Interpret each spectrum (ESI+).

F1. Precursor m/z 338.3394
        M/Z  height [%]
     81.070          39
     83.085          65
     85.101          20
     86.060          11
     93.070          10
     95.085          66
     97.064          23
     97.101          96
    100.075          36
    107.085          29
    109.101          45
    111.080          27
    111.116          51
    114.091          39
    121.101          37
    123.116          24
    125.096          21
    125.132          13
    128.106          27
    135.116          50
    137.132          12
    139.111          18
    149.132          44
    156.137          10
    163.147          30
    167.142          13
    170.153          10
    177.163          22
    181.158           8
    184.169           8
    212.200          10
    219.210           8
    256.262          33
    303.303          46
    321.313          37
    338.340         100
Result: Ion formula C22H44NO+; adduct and structure open. Class: Fatty Acyls. RT = 8.3 min Energy setting: 27.
Peaks: 81.070 C6H9+; 83.085 C6H11+; 85.101 C6H13+; 86.060 C4H8NO+; 93.070 C7H9+; 95.085 C7H11+; 97.064 C6H9O+; 97.101 C7H13+; 100.075 C5H10NO+; 107.085 C8H11+; 109.101 C8H13+; 111.080 C7H11O+; 111.116 C8H15+; 114.091 C6H12NO+; 121.101 C9H13+; 123.116 C9H15+; 125.096 C8H13O+; 125.132 C9H17+; 128.106 C7H14NO+; 135.116 C10H15+; 137.132 C10H17+; 139.111 C9H15O+ (loss of C13H29N); 149.132 C11H17+ (loss of C11H27NO); 156.137 C9H18NO+ (loss of C13H26); 163.147 C12H19+ (loss of C10H25NO); 167.142 C11H19O+ (loss of C11H25N); 170.153 C10H20NO+ (loss of C12H24); 177.163 C13H21+ (loss of C9H23NO); 181.158 C12H21O+ (loss of C10H23N); 184.169 C11H22NO+ (loss of C11H22); 212.200 C13H26NO+ (loss of C9H18); 256.262 C16H34NO+ (loss of C6H10); 303.303 C22H39+ (loss of H2O + NH3); 321.313 C22H41O+ (loss of NH3); 338.340 C22H44NO+ precursor

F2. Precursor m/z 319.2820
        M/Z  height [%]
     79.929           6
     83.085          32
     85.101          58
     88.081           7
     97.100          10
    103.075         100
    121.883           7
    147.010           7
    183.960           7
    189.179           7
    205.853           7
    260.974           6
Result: Ion C18H39O4+, likely [M+H]+ of C18H38O4; structure open. Class: Organooxygen compounds. RT = 8.3 min Energy setting: 27.
Candidates for C18H38O4 [M+H]+, with the chance of each: 1-[2-[2-(2-methoxyethoxy)ethoxy]ethoxy]undecane, CCCCCCCCCCCOCCOCCOCCOC: 11%; not listed: 89%
Peaks: 83.085 C6H11+; 85.101 C6H13+; 97.100 C7H13+; 103.075 C5H11O2+

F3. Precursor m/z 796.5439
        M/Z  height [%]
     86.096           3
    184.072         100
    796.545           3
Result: Ion C44H79NO9P+, likely [M+H]+ of C44H78NO9P; structure open. Class: Glycerophospholipids. RT = 8.3 min Energy setting: 27.
Peaks: 184.072 C5H15NO4P+; 796.545 C44H79NO9P+ precursor

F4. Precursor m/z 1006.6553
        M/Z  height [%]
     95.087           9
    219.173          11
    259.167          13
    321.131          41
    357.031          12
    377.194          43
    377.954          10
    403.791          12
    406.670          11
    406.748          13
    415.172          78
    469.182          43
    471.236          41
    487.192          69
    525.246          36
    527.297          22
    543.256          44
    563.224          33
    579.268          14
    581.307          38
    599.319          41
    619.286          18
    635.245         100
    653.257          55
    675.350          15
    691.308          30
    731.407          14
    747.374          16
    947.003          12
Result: Unassigned. RT = 8.3 min Energy setting: 27.

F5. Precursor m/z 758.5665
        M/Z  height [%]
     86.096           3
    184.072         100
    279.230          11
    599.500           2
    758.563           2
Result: phosphatidylcholine; PC 34:2; C42H80NO8P; [M+H]+. Only the total of carbons and double bonds is known. RT = 8.3 min Energy setting: 27.
Peaks: 184.072 C5H15NO4P+; 279.230 C18H31O2+; 758.563 C42H81NO8P+ precursor

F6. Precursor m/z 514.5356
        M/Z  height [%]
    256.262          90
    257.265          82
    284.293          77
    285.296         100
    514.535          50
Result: No annotation. RT = 8.2 min Energy setting: 27.

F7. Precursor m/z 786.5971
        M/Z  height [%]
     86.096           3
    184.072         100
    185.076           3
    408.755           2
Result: phosphatidylcholine; PC 36:2; C44H84NO8P; [M+H]+. RT = 8.2 min Energy setting: 27.
Peaks: 184.072 C5H15NO4P+

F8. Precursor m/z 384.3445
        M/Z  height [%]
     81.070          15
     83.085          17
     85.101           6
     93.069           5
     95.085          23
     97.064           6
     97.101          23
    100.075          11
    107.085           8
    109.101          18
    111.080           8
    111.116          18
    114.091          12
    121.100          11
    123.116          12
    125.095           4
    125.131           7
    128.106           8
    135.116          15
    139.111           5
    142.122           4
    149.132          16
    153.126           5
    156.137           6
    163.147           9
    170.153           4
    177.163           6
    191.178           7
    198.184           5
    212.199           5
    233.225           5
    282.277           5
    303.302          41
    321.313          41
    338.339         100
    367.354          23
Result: Ion C23H46NO3+, likely [M+H]+ of C23H45NO3; structure open. RT = 8.3 min Energy setting: 27.
Candidates for C23H45NO3 [M+H]+, with the chance of each: 23-amino-23-oxotricosanoic acid, NC(=O)CCCCCCCCCCCCCCCCCCCCCC(=O)O: 14%; not listed: 86%
Peaks: 81.070 C6H9+; 83.085 C6H11+; 85.101 C6H13+; 93.069 C7H9+; 95.085 C7H11+; 97.064 C6H9O+; 97.101 C7H13+; 100.075 C5H10NO+; 107.085 C8H11+; 109.101 C8H13+; 111.080 C7H11O+; 111.116 C8H15+; 114.091 C6H12NO+; 121.100 C9H13+; 123.116 C9H15+; 125.095 C8H13O+; 125.131 C9H17+; 128.106 C7H14NO+; 135.116 C10H15+; 139.111 C9H15O+; 142.122 C8H16NO+; 149.132 C11H17+; 153.126 C10H17O+; 156.137 C9H18NO+; 163.147 C12H19+; 170.153 C10H20NO+; 177.163 C13H21+; 191.178 C14H23+ (loss of C9H23NO3); 198.184 C12H24NO+ (loss of C11H22O2); 212.199 C13H26NO+ (loss of C10H20O2); 282.277 C18H36NO+ (loss of C5H10O2); 303.302 C22H39+ (loss of CH7NO3); 321.313 C22H41O+ (loss of CH5NO2); 338.339 C22H44NO+ (loss of CH2O2)

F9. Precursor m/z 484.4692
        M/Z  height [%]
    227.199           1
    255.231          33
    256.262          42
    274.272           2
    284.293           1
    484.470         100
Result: Ion formula C30H62NO3+; adduct and structure open. RT = 8.3 min Energy setting: 27.
Peaks: 255.231 C16H31O2+; 256.262 C16H34NO+; 274.272 C16H36NO2+; 484.470 C30H62NO3+ precursor

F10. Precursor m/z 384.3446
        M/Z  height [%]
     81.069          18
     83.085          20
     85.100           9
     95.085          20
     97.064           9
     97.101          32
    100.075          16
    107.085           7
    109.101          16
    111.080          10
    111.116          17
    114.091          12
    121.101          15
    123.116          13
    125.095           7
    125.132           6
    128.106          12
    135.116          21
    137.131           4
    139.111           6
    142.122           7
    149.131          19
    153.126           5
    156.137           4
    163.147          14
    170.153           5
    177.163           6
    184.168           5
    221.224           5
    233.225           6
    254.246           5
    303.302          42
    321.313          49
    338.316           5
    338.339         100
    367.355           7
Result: Ion C23H46NO3+, likely [M+H]+ of C23H45NO3; structure open. RT = 8.2 min Energy setting: 27.
Candidates for C23H45NO3 [M+H]+, with the chance of each: 23-amino-23-oxotricosanoic acid, NC(=O)CCCCCCCCCCCCCCCCCCCCCC(=O)O: 13%; not listed: 87%
Peaks: 81.069 C6H9+; 83.085 C6H11+; 85.100 C6H13+; 95.085 C7H11+; 97.064 C6H9O+; 97.101 C7H13+; 100.075 C5H10NO+; 107.085 C8H11+; 109.101 C8H13+; 111.080 C7H11O+; 111.116 C8H15+; 114.091 C6H12NO+; 121.101 C9H13+; 123.116 C9H15+; 125.095 C8H13O+; 125.132 C9H17+; 128.106 C7H14NO+; 135.116 C10H15+; 137.131 C10H17+; 139.111 C9H15O+; 142.122 C8H16NO+; 149.131 C11H17+; 153.126 C10H17O+; 156.137 C9H18NO+; 163.147 C12H19+; 170.153 C10H20NO+; 177.163 C13H21+; 184.168 C11H22NO+; 221.224 C16H29+ (loss of C7H17NO3); 254.246 C16H32NO+ (loss of C7H14O2); 303.302 C22H39+ (loss of CH7NO3); 321.313 C22H41O+ (loss of CH5NO2); 338.339 C22H44NO+ (loss of CH2O2)

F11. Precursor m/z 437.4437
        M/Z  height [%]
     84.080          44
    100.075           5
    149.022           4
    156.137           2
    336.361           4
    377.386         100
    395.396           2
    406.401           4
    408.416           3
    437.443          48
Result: Ion formula C28H57N2O+; adduct and structure open. RT = 8.2 min Energy setting: 27.
Peaks: 84.080 C5H10N+; 100.075 C5H10NO+; 377.386 C25H49N2+ (loss of C3H8O); 406.401 C27H52NO+ (loss of CH5N); 437.443 C28H57N2O+ precursor

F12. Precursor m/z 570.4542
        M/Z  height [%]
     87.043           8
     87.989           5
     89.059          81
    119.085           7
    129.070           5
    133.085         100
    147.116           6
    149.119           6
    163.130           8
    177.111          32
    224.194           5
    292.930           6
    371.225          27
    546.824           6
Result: Ion C29H64NO9+, likely [M+NH4]+ of C29H60O9; structure open. Class: Organooxygen compounds. RT = 8.2 min Energy setting: 27.
Candidates for C29H60O9 [M+NH4]+, with the chance of each: CCCCCCCCCCCC(C)OCCOCCOCCOCCOCCOCCOCCOCCO: 26%; CCCCCCCCCCCCCOCCOCCOCCOCCOCCOCCOCCOCCO: 14%; CCCCCCCCCCC(CC)OCCOCCOCCOCCOCCOCCOCCOCCO (in silico): 4%; CCCCCCC(CCCCCC)OCCOCCOCCOCCOCCOCCOCCOCCO (in silico): 3%; not listed: 53%
Peaks: 87.043 C4H7O2+; 89.059 C4H9O2+; 119.085 C9H11+; 129.070 C10H9+; 133.085 C6H13O3+; 147.116 C11H15+; 177.111 C8H17O4+; 371.225 C16H35O9+ (loss of C13H29N)

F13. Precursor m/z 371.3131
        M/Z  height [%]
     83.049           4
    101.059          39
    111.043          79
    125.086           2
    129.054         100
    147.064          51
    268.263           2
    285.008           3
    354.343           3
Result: [M+H]+, C22H42O4, CCCCC(CC)COC(=O)CCCCC(=O)OCC(CC)CCCC, Di(2-ethylhexyl) adipate [level 2]. (Fatty Acyls). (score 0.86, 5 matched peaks). RT = 8.2 min Energy setting: 27.
Peaks: 83.049 C5H7O+; 101.059 C5H9O2+; 111.043 C6H7O2+; 129.054 C6H9O3+; 147.064 C6H11O4+

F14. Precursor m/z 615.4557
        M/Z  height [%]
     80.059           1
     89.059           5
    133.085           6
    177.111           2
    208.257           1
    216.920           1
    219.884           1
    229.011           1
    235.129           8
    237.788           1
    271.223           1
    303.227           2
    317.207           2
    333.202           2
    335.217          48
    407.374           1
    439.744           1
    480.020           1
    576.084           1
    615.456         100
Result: Ion C36H64NaO6+, likely [M+Na]+ of C36H64O6; structure open. Class: Fatty Acyls. RT = 8.4 min Energy setting: 27.

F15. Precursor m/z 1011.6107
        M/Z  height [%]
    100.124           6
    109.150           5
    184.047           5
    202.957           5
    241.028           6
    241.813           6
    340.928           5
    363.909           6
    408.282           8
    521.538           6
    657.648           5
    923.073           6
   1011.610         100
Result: No annotation. RT = 8.3 min Energy setting: 27.

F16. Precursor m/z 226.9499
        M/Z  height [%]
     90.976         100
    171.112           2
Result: No confident match or formula. RT = 8.3 min Energy setting: 27.

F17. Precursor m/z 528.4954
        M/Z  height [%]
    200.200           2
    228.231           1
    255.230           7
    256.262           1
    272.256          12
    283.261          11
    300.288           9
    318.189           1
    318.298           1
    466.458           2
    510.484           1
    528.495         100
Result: Best ion formula, uncertain: C32H66NO4+. RT = 8.3 min Energy setting: 27.
Candidates for C32H65NO4 [M+H]+, with the chance of each: CCCCCCCCCCCCCCCC(=O)OCCN(CCCCCCCCCC)CCOCCO (in silico): 10%; not listed: 90%
Peaks: 200.200 C12H26NO+; 228.231 C14H30NO+; 255.230 C16H31O2+; 256.262 C16H34NO+; 272.256 C16H34NO2+; 283.261 C18H35O2+; 300.288 C18H38NO2+; 318.298 C18H40NO3+; 466.458 C30H60NO2+ (loss of C2H6O2); 510.484 C32H64NO3+ (loss of H2O); 528.495 C32H66NO4+ precursor

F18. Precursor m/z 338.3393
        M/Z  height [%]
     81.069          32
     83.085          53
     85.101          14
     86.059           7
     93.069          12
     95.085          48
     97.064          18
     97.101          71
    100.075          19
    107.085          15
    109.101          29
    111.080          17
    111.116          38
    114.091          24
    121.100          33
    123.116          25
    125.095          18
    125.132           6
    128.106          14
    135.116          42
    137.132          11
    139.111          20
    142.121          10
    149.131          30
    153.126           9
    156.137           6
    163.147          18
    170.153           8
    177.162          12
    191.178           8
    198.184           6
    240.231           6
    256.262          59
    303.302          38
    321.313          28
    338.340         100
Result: Ion formula C22H44NO+; adduct and structure open. Class: Fatty Acyls. Possibly formed in the source. RT = 8.2 min Energy setting: 27.
Peaks: 81.069 C6H9+; 83.085 C6H11+; 85.101 C6H13+; 86.059 C4H8NO+; 93.069 C7H9+; 95.085 C7H11+; 97.064 C6H9O+; 97.101 C7H13+; 100.075 C5H10NO+; 107.085 C8H11+; 109.101 C8H13+; 111.080 C7H11O+; 111.116 C8H15+; 114.091 C6H12NO+; 121.100 C9H13+; 123.116 C9H15+; 125.095 C8H13O+; 125.132 C9H17+; 128.106 C7H14NO+; 135.116 C10H15+; 137.132 C10H17+; 139.111 C9H15O+ (loss of C13H29N); 142.121 C8H16NO+ (loss of C14H28); 149.131 C11H17+ (loss of C11H27NO); 153.126 C10H17O+ (loss of C12H27N); 156.137 C9H18NO+ (loss of C13H26); 163.147 C12H19+ (loss of C10H25NO); 170.153 C10H20NO+ (loss of C12H24); 177.162 C13H21+ (loss of C9H23NO); 198.184 C12H24NO+ (loss of C10H20); 240.231 C15H30NO+ (loss of C7H14); 256.262 C16H34NO+ (loss of C6H10); 303.302 C22H39+ (loss of H2O + NH3); 321.313 C22H41O+ (loss of NH3); 338.340 C22H44NO+ precursor

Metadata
Organism or sample type: Helicoverpa armigera
Instrument: Thermo Fusion Tribrid Orbitrap
Sample: material: whole larvae; time: mid response (12-24 h); treatment: artificial diet (control); method: positive mode; medium: artificial diet; chromatography: Reversed phase; ACQUITY UPLC HSS T3 (100 x 2.1mm,1.8um)
Data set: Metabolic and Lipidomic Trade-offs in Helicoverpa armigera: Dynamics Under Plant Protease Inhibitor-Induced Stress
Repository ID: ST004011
